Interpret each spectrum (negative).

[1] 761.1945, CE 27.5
strong (>30%): 159.045 [C10H7O2-] 174.032 [C10H6O3-•] 189.056 [C11H9O3-] 203.035 [C11H7O4-] 233.045 [C12H9O5-] 761.192 [precursor]
medium (5-30%): 59.014 [C2H3O2-] 130.042 [C9H6O-•] 149.061 [C9H9O2-] 161.024 [C9H5O3-] 173.024 321.077 [C19H13O5-] 375.087 [C22H15O6-] 419.077 [C23H15O8-] 581.130 [C29H25O13- loss of C6H12O6] 599.140
weak (<5%): 156.007 214.027
-> Ion C35H37O19-, likely [M-H]- of C35H38O19; structure open. Estimated probability 0.96.

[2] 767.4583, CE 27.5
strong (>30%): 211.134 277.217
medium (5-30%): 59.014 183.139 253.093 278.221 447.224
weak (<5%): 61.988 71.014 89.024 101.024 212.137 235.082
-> No confident match or formula.

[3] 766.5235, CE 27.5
strong (>30%): 59.014 [C2H3O2-] 71.014 [C3H3O2-] 89.024 [C3H5O3-] 119.035 [C4H7O4-] 326.271 [C19H36NO3-] 730.548 [C40H76NO10- loss of HCl] 731.548
medium (5-30%): 61.988 80.965 101.024 [C4H5O3-] 113.024 [C5H5O3-] 143.035 [C6H7O4-] 161.045 [C6H9O5-] 179.056 [C6H11O6-] 225.222 [C15H29O-] 271.227 [C16H31O3-] 730.677 766.517 [precursor]
-> The ion is C40H77ClNO10-. Estimated probability 0.93.

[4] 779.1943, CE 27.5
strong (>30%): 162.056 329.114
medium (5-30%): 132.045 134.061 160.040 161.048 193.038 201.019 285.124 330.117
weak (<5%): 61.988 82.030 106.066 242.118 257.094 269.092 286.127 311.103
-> Not annotated.

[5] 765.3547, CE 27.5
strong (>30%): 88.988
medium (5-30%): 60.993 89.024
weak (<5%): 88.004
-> No confident match or formula.

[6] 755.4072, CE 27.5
strong (>30%): 59.014 [C2H3O2-] 71.014 [C3H3O2-] 101.024 [C4H5O3-] 651.396 [C32H59O13- loss of C3H4O4] 669.407 [C32H61O14- loss of C3H2O3] 711.411
medium (5-30%): 61.988 73.029 [C3H5O2-] 83.014 [C4H3O2-] 85.029 [C4H5O2-] 89.024 [C3H5O3-] 113.024 [C5H5O3-] 119.035 [C4H7O4-] 125.025 [C6H5O3-] 507.352 652.400 670.406 712.416
-> The ion is C35H63O17-. Estimated probability 0.93.

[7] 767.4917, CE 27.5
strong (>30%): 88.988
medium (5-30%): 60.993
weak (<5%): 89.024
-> Not annotated.

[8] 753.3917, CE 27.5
strong (>30%): 59.014 [C2H3O2-] 71.014 [C3H3O2-] 101.024 [C4H5O3-] 113.024 [C5H5O3-] 649.381 [C32H57O13- loss of C3H4O4] 667.391 [C32H59O14- loss of C3H2O3] 709.402 [C34H61O15- loss of CO2]
medium (5-30%): 61.988 73.030 [C3H5O2-] 75.009 [C2H3O3-] 83.014 [C4H3O2-] 85.029 [C4H5O2-] 89.024 [C3H5O3-] 119.035 [C4H7O4-] 487.331 505.338 [C26H49O9-] 650.385 668.393
-> The ion is C35H61O17-. Estimated probability 0.96.

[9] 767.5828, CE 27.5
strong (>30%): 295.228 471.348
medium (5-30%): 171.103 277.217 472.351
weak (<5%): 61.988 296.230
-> Not annotated.

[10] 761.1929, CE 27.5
strong (>30%): 147.045 [C9H7O2-] 174.032 [C10H6O3-•] 349.108 [C21H17O5-] 375.087 [C22H15O6-]
medium (5-30%): 59.014 [C2H3O2-] 161.024 [C9H5O3-] 173.060 [C11H9O2-] 186.032 [C11H6O3-•] 206.022 [C10H6O5-•] 334.085 [C20H14O5-•] 393.096 419.075 511.160 537.142 [C28H25O11-] 555.151 [C28H27O12-] 581.131 [C29H25O13- loss of C6H12O6] 599.140 [C29H27O14- loss of C6H10O5] 761.190 [precursor]
-> Ion C35H37O19-, likely [M-H]- of C35H38O19; structure open. Estimated probability 0.95.

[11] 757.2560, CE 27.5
strong (>30%): 71.014 [C3H3O2-] 75.009 [C2H3O3-] 85.030 [C4H5O2-] 121.030 [C7H5O2-] 139.040 [C7H7O3-] 739.247 [C34H43O18- loss of H2O] 757.256 [precursor]
medium (5-30%): 59.014 [C2H3O2-] 93.035 [C6H5O-] 99.009 [C4H3O3-] 113.025 [C5H5O3-] 115.004 [C4H3O4-] 123.045 [C7H7O2-] 133.015 [C4H5O5-] 161.097 [C11H13O-] 179.108 [C11H15O2-] 249.062 [C9H13O8-] 740.249
-> Ion C34H45O19-, likely [M-H]- of C34H46O19; structure open. Estimated probability 0.99.

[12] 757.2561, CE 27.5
strong (>30%): 121.029 [C7H5O2-] 139.040 [C7H7O3-] 179.108 [C11H15O2-] 739.244 [C34H43O18- loss of H2O] 757.254 [precursor]
medium (5-30%): 59.014 [C2H3O2-] 71.014 [C3H3O2-] 75.009 [C2H3O3-] 85.029 [C4H5O2-] 87.009 [C3H3O3-] 93.035 [C6H5O-] 99.009 [C4H3O3-] 113.024 [C5H5O3-] 133.014 [C4H5O5-] 161.097 [C11H13O-] 249.061 455.155 740.247
-> Ion C34H45O19-, likely [M-H]- of C34H46O19; structure open. Estimated probability 0.98.

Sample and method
Source given for the study: Ficus carica
Instrument: Q Exactive
Project: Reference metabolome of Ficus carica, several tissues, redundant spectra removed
